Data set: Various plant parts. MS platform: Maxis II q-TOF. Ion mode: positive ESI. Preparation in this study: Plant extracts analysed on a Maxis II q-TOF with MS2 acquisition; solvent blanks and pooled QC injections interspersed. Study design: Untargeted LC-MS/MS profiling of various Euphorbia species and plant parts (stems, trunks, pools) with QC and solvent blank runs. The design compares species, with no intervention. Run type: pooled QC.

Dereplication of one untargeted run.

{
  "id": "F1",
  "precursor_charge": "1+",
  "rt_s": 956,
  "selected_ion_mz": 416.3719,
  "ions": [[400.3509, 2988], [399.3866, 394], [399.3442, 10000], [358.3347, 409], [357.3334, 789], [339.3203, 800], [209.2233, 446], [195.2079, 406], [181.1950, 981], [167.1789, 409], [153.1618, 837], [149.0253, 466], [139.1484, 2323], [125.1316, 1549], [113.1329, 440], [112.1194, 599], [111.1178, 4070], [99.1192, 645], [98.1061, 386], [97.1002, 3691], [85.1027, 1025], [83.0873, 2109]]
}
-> Likely formula C24H46O4 ([M+NH4]+, ion C24H50NO4+). (p = 0.98)

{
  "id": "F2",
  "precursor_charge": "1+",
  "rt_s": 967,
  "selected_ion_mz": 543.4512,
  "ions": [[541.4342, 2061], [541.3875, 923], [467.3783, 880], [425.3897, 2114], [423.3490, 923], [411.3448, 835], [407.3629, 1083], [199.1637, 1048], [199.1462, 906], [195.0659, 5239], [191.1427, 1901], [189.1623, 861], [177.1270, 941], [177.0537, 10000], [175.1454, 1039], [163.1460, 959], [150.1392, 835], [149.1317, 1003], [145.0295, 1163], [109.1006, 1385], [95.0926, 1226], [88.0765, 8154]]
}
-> Composition C34H59N2O3+; not identified further. Another ion of the same compound would help confirm this. (p = 0.96)

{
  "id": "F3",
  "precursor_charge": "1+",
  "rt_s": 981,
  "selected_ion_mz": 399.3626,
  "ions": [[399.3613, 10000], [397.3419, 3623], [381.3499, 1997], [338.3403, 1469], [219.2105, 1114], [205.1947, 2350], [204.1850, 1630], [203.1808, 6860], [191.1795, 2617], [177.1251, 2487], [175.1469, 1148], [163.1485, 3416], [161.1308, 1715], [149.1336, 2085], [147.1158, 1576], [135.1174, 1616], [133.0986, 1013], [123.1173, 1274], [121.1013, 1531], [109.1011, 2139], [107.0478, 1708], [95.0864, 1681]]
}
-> Likely formula C28H46O ([M+H]+, ion C28H47O+). (p = 0.92)

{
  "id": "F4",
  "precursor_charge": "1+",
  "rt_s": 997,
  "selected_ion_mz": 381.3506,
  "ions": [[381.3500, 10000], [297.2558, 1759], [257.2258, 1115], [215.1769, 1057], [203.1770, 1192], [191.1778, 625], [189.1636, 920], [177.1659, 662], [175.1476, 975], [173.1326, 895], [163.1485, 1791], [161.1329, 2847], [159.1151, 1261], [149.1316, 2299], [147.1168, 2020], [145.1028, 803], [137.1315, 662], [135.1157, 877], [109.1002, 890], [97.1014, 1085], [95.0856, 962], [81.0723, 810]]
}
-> Composition C28H45+; not identified further. Likely class: Steroids and steroid derivatives. (p = 1.00).
Candidates, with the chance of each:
  24-Methylenecholesterol, C=C(CCC(C)C1CCC2C3CC=C4CC(O)CCC4(C)C3CCC12C)C(C)C as [M+H-H2O]+, p=7%
  CC(CC1=CCCCC1)C1CCC2C3CC=C4CCCCC4(C)C3CCC12C as [M+H]+, p=4%
  CC(C=CC(C)C(C)C)=C1CCC2C3CC=C4CCCCC4(C)C3CCC12C as [M+H]+, p=3%
  CCC(C)(O)CCCC(C)C1CCC2C3CC=C4CC(O)CCC4(C)C3CCC12C as [M+H-2H2O]+, p=3%
  not listed, p=83%

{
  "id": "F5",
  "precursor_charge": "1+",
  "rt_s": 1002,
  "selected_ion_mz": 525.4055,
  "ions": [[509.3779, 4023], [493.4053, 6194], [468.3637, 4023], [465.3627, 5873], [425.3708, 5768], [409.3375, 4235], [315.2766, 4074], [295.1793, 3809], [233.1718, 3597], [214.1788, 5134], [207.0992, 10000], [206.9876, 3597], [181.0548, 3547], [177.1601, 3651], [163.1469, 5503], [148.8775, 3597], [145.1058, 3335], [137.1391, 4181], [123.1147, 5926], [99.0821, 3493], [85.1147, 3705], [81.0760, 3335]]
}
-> Composition C33H53N2O3+; not identified further. Another ion of the same compound would help confirm this. (p = 0.97)

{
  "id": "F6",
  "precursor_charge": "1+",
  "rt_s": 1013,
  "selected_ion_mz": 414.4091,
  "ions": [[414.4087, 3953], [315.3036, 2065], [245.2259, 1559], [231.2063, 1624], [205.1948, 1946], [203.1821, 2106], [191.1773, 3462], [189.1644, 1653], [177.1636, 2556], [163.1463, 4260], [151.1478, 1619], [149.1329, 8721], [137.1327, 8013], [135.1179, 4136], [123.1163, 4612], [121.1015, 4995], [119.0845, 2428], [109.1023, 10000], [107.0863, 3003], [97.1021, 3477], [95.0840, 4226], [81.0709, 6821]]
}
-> Composition C29H52N+; not identified further. (p = 0.99)

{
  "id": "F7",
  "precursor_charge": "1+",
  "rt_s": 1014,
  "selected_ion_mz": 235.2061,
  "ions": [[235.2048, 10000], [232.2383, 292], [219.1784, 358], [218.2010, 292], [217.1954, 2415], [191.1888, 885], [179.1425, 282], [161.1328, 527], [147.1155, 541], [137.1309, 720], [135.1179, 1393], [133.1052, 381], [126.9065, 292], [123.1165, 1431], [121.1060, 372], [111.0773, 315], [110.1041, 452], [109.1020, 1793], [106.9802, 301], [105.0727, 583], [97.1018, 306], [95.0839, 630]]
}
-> Composition C16H27O+; not identified further. (p = 0.98)

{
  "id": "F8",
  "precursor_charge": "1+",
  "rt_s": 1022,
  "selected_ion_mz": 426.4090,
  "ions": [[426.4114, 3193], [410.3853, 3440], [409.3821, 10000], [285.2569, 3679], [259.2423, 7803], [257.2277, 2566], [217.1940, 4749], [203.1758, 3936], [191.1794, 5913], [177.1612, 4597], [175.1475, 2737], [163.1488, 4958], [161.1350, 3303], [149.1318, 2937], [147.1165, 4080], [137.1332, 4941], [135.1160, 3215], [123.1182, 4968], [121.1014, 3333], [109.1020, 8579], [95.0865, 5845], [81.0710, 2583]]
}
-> Composition C30H52N+; not identified further. (p = 0.95)

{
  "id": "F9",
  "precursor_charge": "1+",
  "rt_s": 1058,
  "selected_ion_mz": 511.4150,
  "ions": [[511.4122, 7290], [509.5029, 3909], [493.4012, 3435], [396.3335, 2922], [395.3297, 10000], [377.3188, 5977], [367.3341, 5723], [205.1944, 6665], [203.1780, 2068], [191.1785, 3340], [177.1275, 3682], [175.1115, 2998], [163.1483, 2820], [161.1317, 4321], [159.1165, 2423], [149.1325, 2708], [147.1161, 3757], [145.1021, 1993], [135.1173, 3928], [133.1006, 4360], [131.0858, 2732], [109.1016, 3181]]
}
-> Peaks explained: 395.3297 C28H43O+, 377.3188 C28H41+, 367.3341 C27H43+, 205.1944 C15H25+. Composition C34H55O3+; not identified further. (p = 0.91)

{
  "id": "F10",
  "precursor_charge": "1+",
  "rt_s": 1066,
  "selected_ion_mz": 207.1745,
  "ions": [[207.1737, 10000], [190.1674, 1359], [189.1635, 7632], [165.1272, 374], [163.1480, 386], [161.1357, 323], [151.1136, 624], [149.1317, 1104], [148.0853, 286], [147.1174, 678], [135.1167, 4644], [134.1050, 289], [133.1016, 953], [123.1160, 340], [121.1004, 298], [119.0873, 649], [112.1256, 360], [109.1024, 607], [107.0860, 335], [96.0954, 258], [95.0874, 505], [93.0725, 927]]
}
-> Fragment formulas: 189.1635 C14H21+, 149.1317 C11H17+, 147.1174 C11H15+, 135.1167 C10H15+, 133.1016 C10H13+, 109.1024 C8H13+. Composition C14H23O+; not identified further. (p = 1.00)

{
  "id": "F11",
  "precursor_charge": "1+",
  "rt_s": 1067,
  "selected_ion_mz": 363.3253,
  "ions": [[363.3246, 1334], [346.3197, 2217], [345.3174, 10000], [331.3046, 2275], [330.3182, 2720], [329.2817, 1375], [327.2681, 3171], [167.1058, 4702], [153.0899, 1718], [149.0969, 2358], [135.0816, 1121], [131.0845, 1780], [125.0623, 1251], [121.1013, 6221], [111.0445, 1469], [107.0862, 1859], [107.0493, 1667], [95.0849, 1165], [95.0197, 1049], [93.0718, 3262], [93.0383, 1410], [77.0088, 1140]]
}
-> Ion formula probably C24H43O2+. (p = 0.72)

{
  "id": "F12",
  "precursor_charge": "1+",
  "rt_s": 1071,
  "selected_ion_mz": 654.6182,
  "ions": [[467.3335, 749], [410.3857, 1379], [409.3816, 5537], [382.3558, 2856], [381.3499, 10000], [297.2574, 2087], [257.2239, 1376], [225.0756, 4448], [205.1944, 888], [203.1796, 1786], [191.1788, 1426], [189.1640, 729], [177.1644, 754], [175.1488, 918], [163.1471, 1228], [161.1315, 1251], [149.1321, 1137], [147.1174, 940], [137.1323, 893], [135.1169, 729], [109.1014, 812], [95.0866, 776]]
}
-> Assigned ions: 409.3816 C30H49+, 381.3499 C28H45+. Likely formula C44H76O2 ([M+NH4]+, ion C44H80NO2+). (p = 0.97)

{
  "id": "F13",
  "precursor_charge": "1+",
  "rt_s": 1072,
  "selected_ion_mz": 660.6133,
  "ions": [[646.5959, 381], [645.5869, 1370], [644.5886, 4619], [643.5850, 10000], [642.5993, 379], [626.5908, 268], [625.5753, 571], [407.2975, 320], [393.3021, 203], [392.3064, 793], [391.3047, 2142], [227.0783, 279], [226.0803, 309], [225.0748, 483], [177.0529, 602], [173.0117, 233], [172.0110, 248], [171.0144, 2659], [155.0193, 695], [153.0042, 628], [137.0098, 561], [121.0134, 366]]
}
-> Precursor ion composition C39H82NO6+; no structure assigned.

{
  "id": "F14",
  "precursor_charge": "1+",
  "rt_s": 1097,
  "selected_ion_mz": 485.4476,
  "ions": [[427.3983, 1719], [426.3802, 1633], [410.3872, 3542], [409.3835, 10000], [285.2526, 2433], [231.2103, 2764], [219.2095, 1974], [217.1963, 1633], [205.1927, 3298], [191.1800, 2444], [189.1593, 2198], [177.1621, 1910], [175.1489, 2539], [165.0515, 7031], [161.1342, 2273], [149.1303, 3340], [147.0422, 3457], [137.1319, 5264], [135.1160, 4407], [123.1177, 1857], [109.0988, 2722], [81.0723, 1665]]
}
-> Composition C32H57N2O+; not identified further. Another ion of the same compound would help confirm this. (p = 0.91)

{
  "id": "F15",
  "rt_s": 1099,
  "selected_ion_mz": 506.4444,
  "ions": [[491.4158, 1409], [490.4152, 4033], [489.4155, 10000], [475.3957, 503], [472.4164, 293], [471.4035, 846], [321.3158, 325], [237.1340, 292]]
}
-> Unknown.

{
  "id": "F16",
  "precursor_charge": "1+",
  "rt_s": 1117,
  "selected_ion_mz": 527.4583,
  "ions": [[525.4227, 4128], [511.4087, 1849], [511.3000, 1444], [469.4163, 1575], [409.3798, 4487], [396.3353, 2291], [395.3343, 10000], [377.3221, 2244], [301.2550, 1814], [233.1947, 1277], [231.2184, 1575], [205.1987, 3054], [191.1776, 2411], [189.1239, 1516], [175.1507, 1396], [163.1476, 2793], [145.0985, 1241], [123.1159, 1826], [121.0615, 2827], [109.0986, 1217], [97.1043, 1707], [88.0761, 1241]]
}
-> Composition C34H59N2O2+; not identified further. Another ion of the same compound would help confirm this. (p = 0.97)

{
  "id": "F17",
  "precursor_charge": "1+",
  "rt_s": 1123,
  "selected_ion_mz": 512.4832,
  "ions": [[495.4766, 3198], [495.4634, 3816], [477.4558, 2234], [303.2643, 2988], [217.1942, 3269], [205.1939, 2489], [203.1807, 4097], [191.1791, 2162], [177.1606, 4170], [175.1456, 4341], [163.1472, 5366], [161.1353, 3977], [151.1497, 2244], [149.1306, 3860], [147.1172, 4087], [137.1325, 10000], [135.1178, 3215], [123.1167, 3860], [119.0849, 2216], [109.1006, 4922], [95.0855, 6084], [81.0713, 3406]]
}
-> Assigned ions: 203.1807 C15H23+, 163.1472 C12H19+, 147.1172 C11H15+, 137.1325 C10H17+, 109.1006 C8H13+, 95.0855 C7H11+. Composition C35H62NO+; not identified further. (p = 0.93)

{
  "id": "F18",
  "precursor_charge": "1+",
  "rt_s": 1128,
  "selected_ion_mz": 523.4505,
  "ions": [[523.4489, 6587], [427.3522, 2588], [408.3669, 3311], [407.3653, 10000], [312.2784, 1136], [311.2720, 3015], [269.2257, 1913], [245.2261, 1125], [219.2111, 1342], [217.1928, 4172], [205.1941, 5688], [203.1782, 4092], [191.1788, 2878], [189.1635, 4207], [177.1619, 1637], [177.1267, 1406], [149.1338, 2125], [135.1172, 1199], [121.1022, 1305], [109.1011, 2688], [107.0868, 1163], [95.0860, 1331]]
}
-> Likely formula C36H58O2 ([M+H]+, ion C36H59O2+). Likely class: Prenol lipids. (p = 0.72)

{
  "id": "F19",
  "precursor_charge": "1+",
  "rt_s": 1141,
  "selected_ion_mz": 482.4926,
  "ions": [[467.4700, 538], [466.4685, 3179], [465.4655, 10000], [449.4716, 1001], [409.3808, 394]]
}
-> Likely formula C31H60O2 ([M+NH4]+, ion C31H64NO2+). (p = 0.77).
Candidates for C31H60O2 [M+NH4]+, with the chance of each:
  12,14-Hentriacontanedione, CCCCCCCCCCCCCCCCCC(=O)CC(=O)CCCCCCCCCCC, p=8%
  hentriacontane-2,20-dione, CCCCCCCCCCCC(=O)CCCCCCCCCCCCCCCCCC(C)=O, p=5%
  hentriacontane-2,18-dione, CCCCCCCCCCCCCC(=O)CCCCCCCCCCCCCCCC(C)=O, p=3%
  not listed, p=84%

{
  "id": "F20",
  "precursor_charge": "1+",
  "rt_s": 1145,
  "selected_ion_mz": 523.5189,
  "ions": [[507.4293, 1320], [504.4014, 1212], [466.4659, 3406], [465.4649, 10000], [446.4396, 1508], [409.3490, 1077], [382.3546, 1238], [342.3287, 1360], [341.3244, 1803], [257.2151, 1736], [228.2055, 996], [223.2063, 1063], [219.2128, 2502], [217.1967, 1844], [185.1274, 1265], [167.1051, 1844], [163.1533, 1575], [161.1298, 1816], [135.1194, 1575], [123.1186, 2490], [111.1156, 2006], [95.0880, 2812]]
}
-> Composition C33H67N2O2+; not identified further. Another ion of the same compound would help confirm this. (p = 0.95)

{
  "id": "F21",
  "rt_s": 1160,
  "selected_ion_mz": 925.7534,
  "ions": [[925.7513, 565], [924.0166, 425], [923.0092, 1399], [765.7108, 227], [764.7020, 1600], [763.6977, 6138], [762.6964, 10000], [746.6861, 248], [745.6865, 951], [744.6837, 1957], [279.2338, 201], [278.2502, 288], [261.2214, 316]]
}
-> No confident match or formula.

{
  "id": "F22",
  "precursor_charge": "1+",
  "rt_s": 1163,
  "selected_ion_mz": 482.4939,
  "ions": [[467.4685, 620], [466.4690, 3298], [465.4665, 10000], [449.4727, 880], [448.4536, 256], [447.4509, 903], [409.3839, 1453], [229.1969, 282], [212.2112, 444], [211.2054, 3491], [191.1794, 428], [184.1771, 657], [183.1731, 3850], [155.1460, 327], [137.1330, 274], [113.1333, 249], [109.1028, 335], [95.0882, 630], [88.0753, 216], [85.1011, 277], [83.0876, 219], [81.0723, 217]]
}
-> Likely formula C31H60O2 ([M+NH4]+, ion C31H64NO2+). Likely class: Organooxygen compounds. (p = 0.87)

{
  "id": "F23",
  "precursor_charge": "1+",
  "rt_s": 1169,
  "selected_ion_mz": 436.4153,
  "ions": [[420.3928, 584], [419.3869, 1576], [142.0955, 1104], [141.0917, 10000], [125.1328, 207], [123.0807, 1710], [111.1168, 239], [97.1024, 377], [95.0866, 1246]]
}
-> Fragments: 419.3869 C28H51O2+, 141.0917 C8H13O2+, 123.0807 C8H11O+. Composition C28H54NO2+; not identified further. (p = 0.96)
